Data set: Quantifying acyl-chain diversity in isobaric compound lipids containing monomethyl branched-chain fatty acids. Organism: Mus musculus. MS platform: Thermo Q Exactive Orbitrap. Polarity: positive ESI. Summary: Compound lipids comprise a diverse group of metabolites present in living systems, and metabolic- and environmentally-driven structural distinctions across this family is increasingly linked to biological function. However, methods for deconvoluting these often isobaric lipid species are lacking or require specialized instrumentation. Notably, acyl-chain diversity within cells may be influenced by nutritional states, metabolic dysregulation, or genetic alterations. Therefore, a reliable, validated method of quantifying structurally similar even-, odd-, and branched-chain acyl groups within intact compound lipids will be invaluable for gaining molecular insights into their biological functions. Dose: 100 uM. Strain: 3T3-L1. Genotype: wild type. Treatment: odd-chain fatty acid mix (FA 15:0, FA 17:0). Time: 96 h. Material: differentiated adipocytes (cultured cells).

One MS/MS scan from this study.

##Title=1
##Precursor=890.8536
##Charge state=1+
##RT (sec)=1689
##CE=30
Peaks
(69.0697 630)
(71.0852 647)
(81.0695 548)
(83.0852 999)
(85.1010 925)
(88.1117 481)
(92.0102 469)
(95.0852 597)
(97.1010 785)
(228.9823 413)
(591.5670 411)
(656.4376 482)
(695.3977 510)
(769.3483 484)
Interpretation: Ion formula C57H112NO5+; adduct and structure open. Class: Glycerolipids.
Peak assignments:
  97.1010 C7H13+
  95.0852 C7H11+
  85.1010 C6H13+
  83.0852 C6H11+
  81.0695 C6H9+
  71.0852 C5H11+
  69.0697 C5H9+
